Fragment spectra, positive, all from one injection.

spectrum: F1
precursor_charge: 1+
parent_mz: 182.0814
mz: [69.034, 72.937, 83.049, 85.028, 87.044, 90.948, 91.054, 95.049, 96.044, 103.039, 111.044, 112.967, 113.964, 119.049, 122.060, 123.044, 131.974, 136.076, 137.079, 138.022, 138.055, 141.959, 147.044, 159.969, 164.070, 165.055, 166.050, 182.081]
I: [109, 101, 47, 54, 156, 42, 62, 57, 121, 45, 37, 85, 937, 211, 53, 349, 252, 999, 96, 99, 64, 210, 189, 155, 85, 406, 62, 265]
ion: ["C4H5O+", null, "C5H7O+ (loss of C4H5NO2)", "C4H5O2+ (loss of C5H7NO)", "C4H7O2+ (loss of C5H5NO)", null, "C7H7+ benzyl/tropylium", "C6H7O+ (loss of C3H5NO2)", "C5H6NO+ (loss of C4H6O2)", "C4H7O3+ (loss of C5H5N)", null, null, null, "C8H7O+ (loss of CH5NO2)", "C7H8NO+ (loss of C2H4O2)", "C7H7O2+ (loss of C2H5NO)", null, "C8H10NO+ tyrosine immonium", null, null, "C7H8NO2+ (loss of C2H4O)", null, "C9H7O2+ (loss of H2O + NH3)", null, "C9H10NO2+ (loss of H2O)", "C9H9O3+ (loss of NH3)", "C8H8NO3+ (loss of CH4)", "C9H12NO3+ precursor"]
Call: Best structure, with high confidence: Tyrosine, NC(Cc1ccc(O)cc1)C(=O)O (C9H11NO3, [M+H]+). Likely class: Carboxylic acids and derivatives. Eluted at 0.3 min.
Chance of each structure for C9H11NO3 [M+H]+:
- 0.92 Tyrosine, NC(Cc1ccc(O)cc1)C(=O)O
- 0.08 other

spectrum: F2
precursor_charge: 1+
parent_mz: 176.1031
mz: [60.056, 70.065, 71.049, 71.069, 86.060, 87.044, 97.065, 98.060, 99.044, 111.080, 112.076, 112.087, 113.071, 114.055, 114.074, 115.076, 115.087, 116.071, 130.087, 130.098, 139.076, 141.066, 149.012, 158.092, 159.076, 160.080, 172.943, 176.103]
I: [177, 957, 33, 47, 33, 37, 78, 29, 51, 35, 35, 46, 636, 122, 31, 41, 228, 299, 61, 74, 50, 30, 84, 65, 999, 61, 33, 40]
ion: [null, "C4H8N+", null, null, "C4H8NO+ (loss of C2H6N2O2)", null, null, null, null, null, null, null, "C5H9N2O+ (loss of CH5NO2)", "C5H8NO2+ (loss of CH6N2O)", null, null, "C5H11N2O+ (loss of CH3NO2)", "C5H10NO2+ (loss of CH4N2O)", null, "C5H12N3O+ (loss of CH2O2)", null, "C6H9N2O2+ (loss of H2O + NH3)", null, null, "C6H11N2O3+ (loss of NH3)", null, null, "C6H14N3O3+ precursor"]
Call: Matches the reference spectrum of Citrulline. Formula C6H13N3O3, ion [M+H]+, structure NC(=O)NCCCC(N)C(=O)O. Compound class: Organic acids and derivatives > Carboxylic acids and derivatives. Eluted at 0.3 min.

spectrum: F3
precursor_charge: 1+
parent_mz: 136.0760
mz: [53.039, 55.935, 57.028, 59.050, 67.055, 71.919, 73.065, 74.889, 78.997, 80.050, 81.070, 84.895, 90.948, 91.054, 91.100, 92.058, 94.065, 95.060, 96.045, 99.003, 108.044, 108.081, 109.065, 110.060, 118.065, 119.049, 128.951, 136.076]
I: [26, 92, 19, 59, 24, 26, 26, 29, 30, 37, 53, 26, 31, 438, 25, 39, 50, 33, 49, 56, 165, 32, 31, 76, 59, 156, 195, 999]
ion: ["C4H5+ (loss of C4H5NO)", null, null, "C3H7O+ (loss of C5H3N)", "C5H7+ (loss of C3H3NO)", null, null, null, null, "C5H6N+ (loss of C3H4O)", "C6H9+ (loss of C2HNO)", null, null, "C7H7+ (loss of CH3NO)", null, null, "C6H8N+ (loss of C2H2O)", null, "C5H6NO+ (loss of C3H4)", null, "C6H6NO+ (loss of C2H4)", "C7H10N+ (loss of CO)", "C7H9O+ (loss of HCN)", "C6H8NO+ (loss of C2H2)", "C8H8N+ (loss of H2O)", "C8H7O+ (loss of NH3)", null, "C8H10NO+ precursor"]
Call: The ion is C8H10NO+. Possibly formed in the source. Eluted at 0.4 min.

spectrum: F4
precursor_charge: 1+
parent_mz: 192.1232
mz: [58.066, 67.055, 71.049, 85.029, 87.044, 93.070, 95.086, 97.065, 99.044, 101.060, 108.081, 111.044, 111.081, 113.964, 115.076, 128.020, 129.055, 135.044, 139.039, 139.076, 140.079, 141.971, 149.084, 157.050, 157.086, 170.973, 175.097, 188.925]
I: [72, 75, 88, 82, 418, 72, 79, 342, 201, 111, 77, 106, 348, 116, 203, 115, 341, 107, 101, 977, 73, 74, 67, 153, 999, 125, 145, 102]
ion: [null, "C5H7+", "C4H7O+", "C4H5O2+", "C4H7O2+", "C7H9+ (loss of CH9NO4)", "C7H11+ (loss of CH7NO4)", "C6H9O+ (loss of C2H9NO3)", "C5H7O2+ (loss of C3H11NO2)", "C5H9O2+ (loss of C3H9NO2)", null, "C6H7O2+ (loss of C2H11NO2)", "C7H11O+ (loss of CH7NO3)", null, "C6H11O2+ (loss of C2H7NO2)", null, "C6H9O3+ (loss of C2H9NO)", null, null, "C8H11O2+ (loss of 2 H2O + NH3)", null, null, null, null, "C8H13O3+ (loss of H2O + NH3)", null, "C8H15O4+ (loss of NH3)", null]
Call: Likely formula C8H14O4 ([M+NH4]+, ion C8H18NO4+). Eluted at 0.4 min.

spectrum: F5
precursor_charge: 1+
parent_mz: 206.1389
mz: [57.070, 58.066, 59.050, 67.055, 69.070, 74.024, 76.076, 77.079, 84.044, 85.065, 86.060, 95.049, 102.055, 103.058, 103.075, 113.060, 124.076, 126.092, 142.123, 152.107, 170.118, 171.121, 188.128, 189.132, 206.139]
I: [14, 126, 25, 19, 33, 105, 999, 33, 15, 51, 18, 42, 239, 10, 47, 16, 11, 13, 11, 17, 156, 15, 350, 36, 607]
ion: ["C4H9+", "C3H8N+", "C3H7O+", "C5H7+", "C5H9+", "C2H4NO2+", "C3H10NO+", null, "C4H6NO+", "C5H9O+", "C4H8NO+", "C6H7O+", "C4H8NO2+", null, "C5H11O2+", "C6H9O2+ (loss of C3H11NO2)", "C7H10NO+ (loss of C2H10O3)", "C7H12NO+ (loss of C2H8O3)", "C8H16NO+ (loss of CH2O2 + H2O)", "C9H14NO+ (loss of 3 H2O)", "C9H16NO2+ (loss of 2 H2O)", null, "C9H18NO3+ (loss of H2O)", null, "C9H20NO4+ precursor"]
Call: Dexpanthenol, C9H19NO4, [M+H]+, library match (level 2). SMILES CC(C)(CO)C(O)C(=O)NCCCO. Class: Lipids and lipid-like molecules > Fatty Acyls. Eluted at 0.5 min.

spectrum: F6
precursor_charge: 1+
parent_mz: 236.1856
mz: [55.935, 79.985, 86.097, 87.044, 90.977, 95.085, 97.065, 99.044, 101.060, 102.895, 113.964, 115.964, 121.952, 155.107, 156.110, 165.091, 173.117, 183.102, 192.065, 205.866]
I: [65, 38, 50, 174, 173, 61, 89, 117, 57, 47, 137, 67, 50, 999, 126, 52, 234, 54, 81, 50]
ion: [null, null, null, "C4H7O2+", null, "C7H11+", "C6H9O+", "C5H7O2+", "C5H9O2+", null, null, null, null, "C9H15O2+ (loss of C2H11NO2)", null, null, "C9H17O3+ (loss of C2H9NO)", null, null, null]
Call: Likely formula C11H22O4 ([M+NH4]+, ion C11H26NO4+). Eluted at 0.5 min.

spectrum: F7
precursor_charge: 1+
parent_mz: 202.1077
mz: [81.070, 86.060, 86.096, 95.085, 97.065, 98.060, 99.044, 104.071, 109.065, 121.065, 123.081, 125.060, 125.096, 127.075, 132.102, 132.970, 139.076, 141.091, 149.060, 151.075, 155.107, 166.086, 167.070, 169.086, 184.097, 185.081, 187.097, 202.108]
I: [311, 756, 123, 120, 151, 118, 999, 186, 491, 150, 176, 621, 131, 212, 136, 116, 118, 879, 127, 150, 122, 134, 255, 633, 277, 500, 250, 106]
ion: ["C6H9+", "C4H8NO+", "C5H12N+", "C7H11+", "C6H9O+", "C5H8NO+", "C5H7O2+", "C4H10NO2+ (loss of C5H6O2)", "C7H9O+ (loss of C2H7NO3)", "C8H9O+ (loss of CH7NO3)", "C8H11O+ (loss of CH5NO3)", "C7H9O2+ (loss of C2H7NO2)", "C8H13O+ (loss of CH3NO3)", "C7H11O2+ (loss of C2H5NO2)", "C6H14NO2+ (loss of C3H2O2)", null, "C8H11O2+ (loss of CH5NO2)", "C8H13O2+ (loss of CH3NO2)", "C9H9O2+ (loss of 2 H2O + NH3)", null, null, "C9H12NO2+ (loss of 2 H2O)", "C9H11O3+ (loss of H2O + NH3)", null, "C9H14NO3+ (loss of H2O)", "C9H13O4+ (loss of NH3)", null, "C9H16NO4+ precursor"]
Call: Tentative composition C9H16NO4+. Eluted at 0.6 min.

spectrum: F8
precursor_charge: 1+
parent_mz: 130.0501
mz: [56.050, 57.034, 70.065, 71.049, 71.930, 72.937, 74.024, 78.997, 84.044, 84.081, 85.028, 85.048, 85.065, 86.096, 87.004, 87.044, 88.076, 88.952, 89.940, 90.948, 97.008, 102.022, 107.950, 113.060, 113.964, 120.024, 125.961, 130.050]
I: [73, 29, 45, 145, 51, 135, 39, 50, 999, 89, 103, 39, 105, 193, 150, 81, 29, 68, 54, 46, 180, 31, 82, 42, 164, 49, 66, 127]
ion: ["C3H6N+ (loss of C2H2O3)", null, null, "C4H7O+ (loss of CHNO2)", null, null, null, null, "C4H6NO+ (loss of CH2O2)", null, "C4H5O2+ (loss of CH3NO)", null, null, null, null, "C4H7O2+ (loss of HNCO)", null, null, null, null, null, null, null, null, null, null, null, "C5H8NO3+ precursor"]
Call: The ion is C5H8NO3+. Eluted at 0.6 min.

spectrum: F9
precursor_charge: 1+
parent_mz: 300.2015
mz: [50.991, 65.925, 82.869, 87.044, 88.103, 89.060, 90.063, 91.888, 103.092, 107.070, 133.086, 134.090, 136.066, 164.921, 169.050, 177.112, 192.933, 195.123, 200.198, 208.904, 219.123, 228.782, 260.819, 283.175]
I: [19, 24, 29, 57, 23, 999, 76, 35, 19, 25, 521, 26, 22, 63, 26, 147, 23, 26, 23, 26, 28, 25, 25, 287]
ion: [null, null, null, "C4H7O2+", null, "C4H9O2+", null, null, null, null, "C6H13O3+", null, null, null, null, null, null, null, null, null, null, null, null, "C12H27O7+ (loss of NH3)"]
Call: Best structure, with high confidence: Hexaethylene glycol, OCCOCCOCCOCCOCCOCCO (C12H26O7, [M+NH4]+). Likely class: Organooxygen compounds. Eluted at 0.6 min.
Chance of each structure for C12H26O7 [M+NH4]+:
- 0.92 Hexaethylene glycol, OCCOCCOCCOCCOCCOCCO
- 0.08 other

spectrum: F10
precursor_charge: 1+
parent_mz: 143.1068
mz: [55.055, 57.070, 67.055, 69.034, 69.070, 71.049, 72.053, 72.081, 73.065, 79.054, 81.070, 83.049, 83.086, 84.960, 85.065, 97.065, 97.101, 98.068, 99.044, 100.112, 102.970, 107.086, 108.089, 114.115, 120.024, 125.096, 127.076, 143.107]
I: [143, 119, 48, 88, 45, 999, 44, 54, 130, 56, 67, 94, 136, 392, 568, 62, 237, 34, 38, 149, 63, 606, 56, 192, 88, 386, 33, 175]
ion: ["C4H7+ (loss of C4H8O2)", "C4H9+ (loss of C4H6O2)", "C5H7+ (loss of C3H8O2)", "C4H5O+ (loss of C4H10O)", "C5H9+ (loss of C3H6O2)", "C4H7O+ (loss of C4H8O)", null, null, "C4H9O+ (loss of C4H6O)", "C6H7+ (loss of C2H8O2)", "C6H9+ (loss of C2H6O2)", "C5H7O+ (loss of C3H8O)", "C6H11+ (loss of C2H4O2)", null, "C5H9O+ (loss of C3H6O)", "C6H9O+ (loss of C2H6O)", "C7H13+ (loss of CH2O2)", null, null, null, null, "C8H11+ (loss of 2 H2O)", null, null, null, "C8H13O+ (loss of H2O)", null, "C8H15O2+ precursor"]
Call: The ion is C8H15O2+. Eluted at 0.7 min.

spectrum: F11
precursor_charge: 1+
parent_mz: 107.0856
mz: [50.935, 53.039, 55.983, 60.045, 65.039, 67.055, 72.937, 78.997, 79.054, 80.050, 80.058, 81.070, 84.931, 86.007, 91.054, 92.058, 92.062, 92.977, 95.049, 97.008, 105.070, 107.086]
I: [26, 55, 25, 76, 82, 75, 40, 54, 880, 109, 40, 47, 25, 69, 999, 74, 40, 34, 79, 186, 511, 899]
ion: [null, "C4H5+ (loss of C4H6)", null, null, "C5H5+ (loss of C3H6)", "C5H7+ (loss of C3H4)", null, null, "C6H7+ (loss of C2H4)", null, null, "C6H9+ (loss of C2H2)", null, null, "C7H7+ (loss of CH4)", null, null, null, null, null, null, "C8H11+ precursor"]
Call: The ion is C8H11+. Eluted at 0.7 min.
Chance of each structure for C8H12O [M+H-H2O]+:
- 0.07 2,5-dimethylcyclohexa-2,4-dien-1-ol, CC1=CC=C(C)C(O)C1
- 0.06 1,5-dimethylcyclohexa-2,4-dien-1-ol, CC1=CC=CC(C)(O)C1
- 0.05 1,4-dimethylcyclohexa-2,4-dien-1-ol, CC1=CCC(C)(O)C=C1
- 0.82 other

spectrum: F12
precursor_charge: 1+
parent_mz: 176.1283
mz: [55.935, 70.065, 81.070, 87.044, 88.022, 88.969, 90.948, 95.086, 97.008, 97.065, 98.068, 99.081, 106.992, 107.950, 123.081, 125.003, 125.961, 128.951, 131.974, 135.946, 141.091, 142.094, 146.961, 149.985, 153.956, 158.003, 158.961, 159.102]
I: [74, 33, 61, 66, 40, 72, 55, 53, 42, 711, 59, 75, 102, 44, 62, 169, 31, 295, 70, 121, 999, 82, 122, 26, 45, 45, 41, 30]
ion: [null, null, "C6H9+ (loss of C2H9NO3)", "C4H7O2+ (loss of C4H11NO)", null, null, null, "C7H11+ (loss of CH7NO3)", null, "C6H9O+ (loss of C2H9NO2)", null, "C6H11O+ (loss of C2H7NO2)", null, null, "C8H11O+ (loss of 2 H2O + NH3)", null, null, null, null, null, "C8H13O2+ (loss of H2O + NH3)", null, null, null, null, null, null, null]
Call: Likely formula C8H14O3 ([M+NH4]+, ion C8H18NO3+). Eluted at 1.0 min.
Chance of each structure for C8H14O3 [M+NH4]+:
- 0.05 5-ethyl-5-[(1R)-1-hydroxyethyl]oxolan-2-one, CCC1(C(C)O)CCC(=O)O1
- 0.05 4-ethyl-5-oxohexanoic acid, CCC(CCC(=O)O)C(C)=O
- 0.04 6-(1-hydroxyethyl)-5-methyloxan-2-one, CC(O)C1OC(=O)CCC1C
- 0.86 other

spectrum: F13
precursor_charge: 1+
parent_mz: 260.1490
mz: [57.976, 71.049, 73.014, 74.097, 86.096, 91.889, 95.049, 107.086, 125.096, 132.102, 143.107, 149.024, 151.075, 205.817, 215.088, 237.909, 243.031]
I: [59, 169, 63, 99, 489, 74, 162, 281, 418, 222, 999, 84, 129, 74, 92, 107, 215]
ion: [null, "C4H7O+", null, "C4H12N+", "C5H12N+", null, "C6H7O+", "C8H11+", "C8H13O+", "C6H14NO2+", "C8H15O2+", null, "C9H11O2+", null, null, null, null]
Call: The ion is C12H22NO5+. Eluted at 1.0 min.

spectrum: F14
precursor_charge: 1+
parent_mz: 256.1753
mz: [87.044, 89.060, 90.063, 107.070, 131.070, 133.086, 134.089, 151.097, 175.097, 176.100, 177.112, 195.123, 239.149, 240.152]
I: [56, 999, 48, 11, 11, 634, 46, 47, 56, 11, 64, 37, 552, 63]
ion: ["C4H7O2+", "C4H9O2+", null, null, null, "C6H13O3+", null, "C6H15O4+", "C8H15O4+ (loss of C2H11NO2)", null, "C8H17O4+ (loss of C2H9NO2)", null, "C10H23O6+ (loss of NH3)", null]
Call: Best structure, with high confidence: pentaethylene glycol, OCCOCCOCCOCCOCCO (C10H22O6, [M+NH4]+). Likely class: Organooxygen compounds. Eluted at 1.0 min.
Chance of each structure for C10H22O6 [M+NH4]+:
- 0.91 pentaethylene glycol, OCCOCCOCCOCCOCCO
- 0.09 other

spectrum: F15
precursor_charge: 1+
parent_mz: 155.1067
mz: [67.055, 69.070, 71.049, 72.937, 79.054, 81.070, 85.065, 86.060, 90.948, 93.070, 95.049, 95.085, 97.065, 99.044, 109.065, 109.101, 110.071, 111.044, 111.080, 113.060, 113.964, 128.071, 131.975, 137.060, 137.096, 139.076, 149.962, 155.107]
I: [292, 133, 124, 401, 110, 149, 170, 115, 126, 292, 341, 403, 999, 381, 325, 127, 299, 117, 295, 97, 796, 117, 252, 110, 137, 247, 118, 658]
ion: ["C5H7+ (loss of C4H8O2)", "C5H9+ (loss of C4H6O2)", "C4H7O+ (loss of C5H8O)", null, "C6H7+ (loss of C3H8O2)", "C6H9+ (loss of C3H6O2)", "C5H9O+ (loss of C4H6O)", null, null, "C7H9+ (loss of C2H6O2)", "C6H7O+ (loss of C3H8O)", "C7H11+ (loss of C2H4O2)", "C6H9O+ (loss of C3H6O)", "C5H7O2+ (loss of C4H8)", "C7H9O+ (loss of C2H6O)", "C8H13+ (loss of CH2O2)", null, "C6H7O2+ (loss of C3H8)", "C7H11O+ (loss of C2H4O)", "C6H9O2+ (loss of C3H6)", null, null, null, null, "C9H13O+ (loss of H2O)", "C8H11O2+ (loss of CH4)", null, "C9H15O2+ precursor"]
Call: Likely formula C9H14O2 ([M+H]+, ion C9H15O2+). Eluted at 1.0 min.

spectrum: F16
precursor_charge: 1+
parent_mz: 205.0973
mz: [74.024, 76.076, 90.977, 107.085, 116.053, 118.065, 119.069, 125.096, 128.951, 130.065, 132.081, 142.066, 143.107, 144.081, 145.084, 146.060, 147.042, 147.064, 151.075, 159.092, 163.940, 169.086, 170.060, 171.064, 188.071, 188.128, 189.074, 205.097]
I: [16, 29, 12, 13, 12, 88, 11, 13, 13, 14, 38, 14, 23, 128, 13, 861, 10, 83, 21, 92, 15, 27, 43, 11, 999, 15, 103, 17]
ion: ["C2H4NO2+", null, null, null, null, "C8H8N+ (loss of C3H5NO2)", null, null, null, "C9H8N+ (loss of C2H5NO2)", "C9H10N+ (loss of C2H3NO2)", "C10H8N+ (loss of CH5NO2)", null, "C10H10N+ (loss of CH3NO2)", null, "C9H8NO+ (loss of C2H5NO)", null, null, null, "C10H11N2+ (loss of CH2O2)", null, null, "C11H8NO+ (loss of H2O + NH3)", null, "C11H10NO2+ (loss of NH3)", null, null, "C11H13N2O2+ precursor"]
Call: C11H12N2O2, seen as [M+H]+. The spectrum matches Tryptophan, NC(Cc1c[nH]c2ccccc12)C(=O)O (MSI level 2). The spectrum does not separate it from O=C(O)CNCc1c[nH]c2ccccc12. Belongs to Indoles and derivatives. Eluted at 1.0 min.

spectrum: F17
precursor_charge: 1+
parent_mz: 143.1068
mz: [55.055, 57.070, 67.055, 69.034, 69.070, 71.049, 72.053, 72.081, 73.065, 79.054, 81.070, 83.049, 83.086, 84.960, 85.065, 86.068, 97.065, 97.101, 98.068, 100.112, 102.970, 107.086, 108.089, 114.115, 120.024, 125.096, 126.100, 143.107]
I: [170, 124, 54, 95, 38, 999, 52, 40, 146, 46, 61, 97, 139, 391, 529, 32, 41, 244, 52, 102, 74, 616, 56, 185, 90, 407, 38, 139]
ion: ["C4H7+ (loss of C4H8O2)", "C4H9+ (loss of C4H6O2)", "C5H7+ (loss of C3H8O2)", "C4H5O+ (loss of C4H10O)", null, "C4H7O+ (loss of C4H8O)", null, null, "C4H9O+ (loss of C4H6O)", "C6H7+ (loss of C2H8O2)", "C6H9+ (loss of C2H6O2)", "C5H7O+ (loss of C3H8O)", "C6H11+ (loss of C2H4O2)", null, "C5H9O+ (loss of C3H6O)", null, "C6H9O+ (loss of C2H6O)", "C7H13+ (loss of CH2O2)", null, null, null, "C8H11+ (loss of 2 H2O)", null, null, null, "C8H13O+ (loss of H2O)", null, "C8H15O2+ precursor"]
Call: The ion is C8H15O2+. Eluted at 1.0 min.

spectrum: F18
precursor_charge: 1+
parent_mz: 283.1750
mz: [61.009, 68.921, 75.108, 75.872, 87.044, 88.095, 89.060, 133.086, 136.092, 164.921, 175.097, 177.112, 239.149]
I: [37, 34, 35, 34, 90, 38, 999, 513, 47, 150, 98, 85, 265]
ion: [null, null, null, null, "C4H7O2+", null, "C4H9O2+", "C6H13O3+", null, null, null, "C8H17O4+", "C10H23O6+ (loss of C2H4O)"]
Call: [M+H]+ of Hexaethylene glycol (C12H26O7); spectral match. C(CO)OCCOCCOCCOCCOCCO. (Organooxygen compounds). Eluted at 1.1 min.

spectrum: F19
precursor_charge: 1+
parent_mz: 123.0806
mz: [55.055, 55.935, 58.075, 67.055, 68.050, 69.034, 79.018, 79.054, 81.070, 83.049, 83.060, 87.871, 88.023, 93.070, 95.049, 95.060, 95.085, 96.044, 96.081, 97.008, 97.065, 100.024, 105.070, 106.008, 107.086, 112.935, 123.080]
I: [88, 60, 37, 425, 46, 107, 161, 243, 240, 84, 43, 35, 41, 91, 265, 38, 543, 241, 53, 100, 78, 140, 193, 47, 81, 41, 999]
ion: ["C4H7+ (loss of C4H4O)", null, null, "C5H7+ (loss of C3H4O)", null, "C4H5O+ (loss of C4H6)", "C5H3O+ (loss of C3H8)", "C6H7+ (loss of C2H4O)", "C6H9+ (loss of C2H2O)", "C5H7O+ (loss of C3H4)", null, null, null, "C7H9+ (loss of CH2O)", "C6H7O+ (loss of C2H4)", null, "C7H11+ (loss of CO)", null, null, null, "C6H9O+ (loss of C2H2)", null, "C8H9+ (loss of H2O)", null, null, null, "C8H11O+ precursor"]
Call: The ion is C8H11O+. Eluted at 1.1 min.

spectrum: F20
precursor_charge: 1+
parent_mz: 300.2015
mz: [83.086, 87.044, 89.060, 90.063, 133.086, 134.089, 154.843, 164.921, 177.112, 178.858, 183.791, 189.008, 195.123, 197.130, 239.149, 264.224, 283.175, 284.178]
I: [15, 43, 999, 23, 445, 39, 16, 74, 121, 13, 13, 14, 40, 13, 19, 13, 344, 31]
ion: [null, "C4H7O2+", "C4H9O2+", null, "C6H13O3+", null, null, null, null, null, null, null, "C8H19O5+", null, null, null, "C12H27O7+ (loss of NH3)", null]
Call: Best structure, with high confidence: Hexaethylene glycol, OCCOCCOCCOCCOCCOCCO (C12H26O7, [M+NH4]+). Likely class: Organooxygen compounds. Eluted at 1.1 min.
Chance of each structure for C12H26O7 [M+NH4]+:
- 0.93 Hexaethylene glycol, OCCOCCOCCOCCOCCOCCO
- 0.07 other

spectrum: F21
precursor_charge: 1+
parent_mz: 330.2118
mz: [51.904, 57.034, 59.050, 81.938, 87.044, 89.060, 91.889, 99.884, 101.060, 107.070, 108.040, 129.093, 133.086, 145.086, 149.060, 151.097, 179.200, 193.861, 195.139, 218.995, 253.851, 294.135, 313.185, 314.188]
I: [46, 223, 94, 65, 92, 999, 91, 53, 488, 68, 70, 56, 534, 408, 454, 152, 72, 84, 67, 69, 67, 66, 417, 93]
ion: [null, "C3H5O+", "C3H7O+", null, "C4H7O2+", "C4H9O2+", null, null, "C5H9O2+", "C4H11O3+", null, null, "C6H13O3+", "C7H13O3+", "C9H9O2+", "C6H15O4+", null, null, "C12H19O2+", null, null, null, "C13H29O8+ (loss of NH3)", null]
Call: Likely formula C13H28O8 ([M+NH4]+, ion C13H32NO8+). Likely class: Glycerolipids. Eluted at 1.2 min.
Chance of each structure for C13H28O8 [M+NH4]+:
- 0.07 OCCOCCOCCOCC(O)COCCOCCO (in silico)
- 0.04 OCCOCCOCCOCCOCC(O)COCCO (in silico)
- 0.03 pentaerythritol ethoxylate (3/4 EO/OH), OCCOCC(COCCO)(COCCO)COCCO
- 0.86 other

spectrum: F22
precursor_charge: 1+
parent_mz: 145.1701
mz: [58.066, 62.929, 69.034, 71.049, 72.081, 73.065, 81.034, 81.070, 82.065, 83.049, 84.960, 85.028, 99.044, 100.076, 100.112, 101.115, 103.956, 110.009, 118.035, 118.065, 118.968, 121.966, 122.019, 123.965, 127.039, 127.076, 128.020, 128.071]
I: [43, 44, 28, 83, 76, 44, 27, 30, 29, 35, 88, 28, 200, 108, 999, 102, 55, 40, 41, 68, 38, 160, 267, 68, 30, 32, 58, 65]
ion: ["C3H8N+ (loss of C5H13N)", null, null, null, "C4H10N+ (loss of C4H11N)", null, null, null, null, null, null, null, null, null, "C6H14N+ (loss of C2H7N)", null, null, null, null, null, null, null, null, null, null, null, null, null]
Call: Likely formula C8H20N2 ([M+H]+, ion C8H21N2+). Likely class: Organonitrogen compounds. Eluted at 1.2 min.

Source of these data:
Species: Homo sapiens
Mass spectrometer: Q Exactive
Study design: Pilot test of skin swab samples from people analysed by untargeted LC-MS/MS.
Preparation in this study: Swab extracts dissolved in methanol:water (50:50); 5 ul injection; Q Exactive Thermo mass spectrometer, LC-MS/MS.
Material: skin swab
Method: Q Exactive, LC-MS/MS
Extract: methanol:water (50:50)
Data set: CMI Loreal pilot swab samples test
